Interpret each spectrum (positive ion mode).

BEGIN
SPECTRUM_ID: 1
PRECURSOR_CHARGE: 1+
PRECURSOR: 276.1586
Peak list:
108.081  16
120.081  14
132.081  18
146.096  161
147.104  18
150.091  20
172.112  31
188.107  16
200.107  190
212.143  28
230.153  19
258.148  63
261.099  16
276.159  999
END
Composition C16H22NO3+; not identified further. Retention 154 s.
Annotated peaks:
m/z 108.081 C7H10N+
m/z 120.081 C8H10N+
m/z 132.081 C9H10N+
m/z 146.096 C10H12N+
m/z 150.091 C9H12NO+
m/z 172.112 C12H14N+
m/z 188.107 C12H14NO+
m/z 200.107 C13H14NO+
m/z 212.143 C15H18N+
m/z 230.153 C15H20NO+
m/z 258.148 C16H20NO2+
m/z 276.159 C16H22NO3+ precursor

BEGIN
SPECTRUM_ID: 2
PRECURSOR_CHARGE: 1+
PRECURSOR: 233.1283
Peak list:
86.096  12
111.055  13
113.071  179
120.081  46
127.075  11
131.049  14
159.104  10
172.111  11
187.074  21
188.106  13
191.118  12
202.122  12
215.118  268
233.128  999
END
Composition C13H17N2O2+; not identified further. Retention 155 s.
Annotated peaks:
m/z 86.096 C5H12N+
m/z 111.055 C5H7N2O+
m/z 113.071 C5H9N2O+
m/z 120.081 C8H10N+
m/z 127.075 C7H11O2+
m/z 131.049 C9H7O+
m/z 172.111 C12H14N+
m/z 188.106 C12H14NO+
m/z 191.118 C11H15N2O+
m/z 215.118 C13H15N2O+
m/z 233.128 C13H17N2O2+ precursor

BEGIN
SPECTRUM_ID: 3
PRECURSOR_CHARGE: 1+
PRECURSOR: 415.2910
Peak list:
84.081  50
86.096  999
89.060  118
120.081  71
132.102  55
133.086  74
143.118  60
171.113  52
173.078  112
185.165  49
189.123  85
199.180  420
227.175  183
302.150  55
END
C20H39N4O5+; most likely C20H38N4O5 as [M+H]+. No structure assigned. Retention 156 s.
Annotated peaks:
m/z 84.081 C5H10N+
m/z 86.096 C5H12N+
m/z 120.081 C8H10N+
m/z 132.102 C6H14NO2+
m/z 143.118 C7H15N2O+
m/z 171.113 C8H15N2O2+
m/z 185.165 C10H21N2O+
m/z 189.123 C8H17N2O3+
m/z 199.180 C11H23N2O+
m/z 227.175 C12H23N2O2+

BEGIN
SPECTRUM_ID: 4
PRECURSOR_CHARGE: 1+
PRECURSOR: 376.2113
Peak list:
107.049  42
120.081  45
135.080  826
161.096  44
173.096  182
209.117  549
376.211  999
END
Composition C21H30NO5+; not identified further. Retention 158 s.
Annotated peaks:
m/z 107.049 C7H7O+
m/z 120.081 C8H10N+
m/z 135.080 C9H11O+
m/z 161.096 C11H13O+
m/z 173.096 C12H13O+
m/z 209.117 C12H17O3+
m/z 376.211 C21H30NO5+ precursor

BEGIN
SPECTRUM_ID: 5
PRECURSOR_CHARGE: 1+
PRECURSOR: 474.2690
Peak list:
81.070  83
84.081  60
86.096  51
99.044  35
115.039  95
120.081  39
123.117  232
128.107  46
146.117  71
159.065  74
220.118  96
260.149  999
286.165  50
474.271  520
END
C23H40NO9+; most likely C23H39NO9 as [M+H]+. No structure assigned. Retention 159 s.
Chance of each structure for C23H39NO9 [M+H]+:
COC(=O)CCC(=O)OCCOCCN1C(C)(C)CC(OC(=O)CCC(=O)OC)CC1(C)C (in silico), p=22%
not listed, p=78%
Annotated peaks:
m/z 81.070 C6H9+
m/z 84.081 C5H10N+
m/z 86.096 C5H12N+
m/z 115.039 C5H7O3+
m/z 123.117 C9H15+
m/z 128.107 C7H14NO+
m/z 146.117 C7H16NO2+
m/z 159.065 C7H11O4+
m/z 220.118 C9H18NO5+
m/z 260.149 C12H22NO5+
m/z 286.165 C14H24NO5+
m/z 474.271 C23H40NO9+ precursor

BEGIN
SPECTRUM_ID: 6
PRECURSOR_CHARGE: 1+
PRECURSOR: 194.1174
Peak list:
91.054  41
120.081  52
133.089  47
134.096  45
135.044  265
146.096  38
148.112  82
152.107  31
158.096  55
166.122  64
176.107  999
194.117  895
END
Composition C11H16NO2+; not identified further. Retention 160 s.
Annotated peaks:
m/z 91.054 C7H7+
m/z 120.081 C8H10N+
m/z 134.096 C9H12N+
m/z 135.044 C8H7O2+
m/z 148.112 C10H14N+
m/z 158.096 C11H12N+
m/z 166.122 C10H16NO+
m/z 176.107 C11H14NO+
m/z 194.117 C11H16NO2+ precursor

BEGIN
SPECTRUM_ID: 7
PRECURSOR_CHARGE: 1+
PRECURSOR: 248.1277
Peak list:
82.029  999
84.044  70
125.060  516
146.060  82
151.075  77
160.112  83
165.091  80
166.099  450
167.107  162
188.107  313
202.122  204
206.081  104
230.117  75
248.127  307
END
C14H18NO3+; most likely C14H17NO3 as [M+H]+. No structure assigned. Retention 161 s.
Annotated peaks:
m/z 82.029 C4H4NO+
m/z 84.044 C4H6NO+
m/z 125.060 C7H9O2+
m/z 146.060 C9H8NO+
m/z 151.075 C9H11O2+
m/z 160.112 C11H14N+
m/z 165.091 C10H13O2+
m/z 166.099 C10H14O2+•
m/z 167.107 C10H15O2+
m/z 188.107 C12H14NO+
m/z 202.122 C13H16NO+
m/z 206.081 C11H12NO3+
m/z 230.117 C14H16NO2+
m/z 248.127 C14H18NO3+ precursor

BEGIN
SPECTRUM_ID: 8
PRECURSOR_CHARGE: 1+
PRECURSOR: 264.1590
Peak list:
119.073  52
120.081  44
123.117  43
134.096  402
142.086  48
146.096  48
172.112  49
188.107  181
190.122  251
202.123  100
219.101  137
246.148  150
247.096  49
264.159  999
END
Composition C15H22NO3+; not identified further. Retention 161 s.
Annotated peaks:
m/z 119.073 C8H9N+•
m/z 120.081 C8H10N+
m/z 123.117 C9H15+
m/z 134.096 C9H12N+
m/z 142.086 C7H12NO2+
m/z 146.096 C10H12N+
m/z 172.112 C12H14N+
m/z 188.107 C12H14NO+
m/z 190.122 C12H16NO+
m/z 202.123 C13H16NO+
m/z 219.101 C13H15O3+
m/z 246.148 C15H20NO2+
m/z 264.159 C15H22NO3+ precursor

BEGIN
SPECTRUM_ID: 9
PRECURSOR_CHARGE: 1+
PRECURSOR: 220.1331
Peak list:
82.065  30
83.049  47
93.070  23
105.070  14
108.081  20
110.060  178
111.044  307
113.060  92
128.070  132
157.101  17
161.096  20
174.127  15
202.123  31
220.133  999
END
Composition C13H18NO2+; not identified further. Retention 165 s.
Annotated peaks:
m/z 82.065 C5H8N+
m/z 83.049 C5H7O+
m/z 93.070 C7H9+
m/z 105.070 C8H9+
m/z 108.081 C7H10N+
m/z 110.060 C6H8NO+
m/z 111.044 C6H7O2+
m/z 113.060 C6H9O2+
m/z 128.070 C6H10NO2+
m/z 157.101 C12H13+
m/z 161.096 C11H13O+
m/z 174.127 C12H16N+
m/z 202.123 C13H16NO+
m/z 220.133 C13H18NO2+ precursor

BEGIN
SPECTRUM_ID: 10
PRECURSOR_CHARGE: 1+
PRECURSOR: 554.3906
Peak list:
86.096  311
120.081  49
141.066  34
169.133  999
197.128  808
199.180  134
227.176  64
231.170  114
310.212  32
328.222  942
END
C28H52N5O6+; most likely C28H51N5O6 as [M+H]+. No structure assigned. Retention 166 s.
Annotated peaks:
m/z 86.096 C5H12N+
m/z 120.081 C8H10N+
m/z 169.133 C9H17N2O+
m/z 197.128 C10H17N2O2+
m/z 199.180 C11H23N2O+
m/z 227.176 C12H23N2O2+
m/z 231.170 C11H23N2O3+
m/z 328.222 C16H30N3O4+

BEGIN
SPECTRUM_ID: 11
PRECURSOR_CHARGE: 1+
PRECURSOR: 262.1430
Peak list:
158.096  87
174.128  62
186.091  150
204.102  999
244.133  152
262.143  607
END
C15H20NO3+; most likely C15H19NO3 as [M+H]+. No structure assigned. Retention 171 s.
Annotated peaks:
m/z 158.096 C11H12N+
m/z 174.128 C12H16N+
m/z 186.091 C12H12NO+
m/z 204.102 C12H14NO2+
m/z 244.133 C15H18NO2+
m/z 262.143 C15H20NO3+ precursor

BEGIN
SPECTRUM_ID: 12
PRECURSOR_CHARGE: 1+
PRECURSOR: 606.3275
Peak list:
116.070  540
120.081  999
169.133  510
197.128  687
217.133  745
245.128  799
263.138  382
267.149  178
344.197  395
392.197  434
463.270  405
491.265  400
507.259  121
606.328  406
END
C33H44N5O6+; most likely C33H43N5O6 as [M+H]+. No structure assigned. Retention 172 s.
Chance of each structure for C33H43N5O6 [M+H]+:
CC(C)C(N)C(=O)N1CCCC1C(=O)NC(Cc1ccccc1)C(=O)NC(Cc1ccccc1)C(=O)N1CCCC1C(=O)O (in silico), p=22%
not listed, p=78%
Annotated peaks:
m/z 116.070 C5H10NO2+
m/z 120.081 C8H10N+
m/z 169.133 C9H17N2O+
m/z 197.128 C10H17N2O2+
m/z 217.133 C13H17N2O+
m/z 245.128 C14H17N2O2+
m/z 263.138 C14H19N2O3+
m/z 267.149 C17H19N2O+
m/z 344.197 C19H26N3O3+
m/z 392.197 C23H26N3O3+
m/z 463.270 C27H35N4O3+
m/z 491.265 C28H35N4O4+
m/z 507.259 C28H35N4O5+
m/z 606.328 C33H44N5O6+ precursor

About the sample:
Organism: Homo sapiens
Instrument: Q Exactive
Sample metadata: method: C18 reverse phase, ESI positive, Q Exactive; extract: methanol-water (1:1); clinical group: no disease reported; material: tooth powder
Title: phase2 1000 teeth
Tags: Teeth, Stains
MassIVE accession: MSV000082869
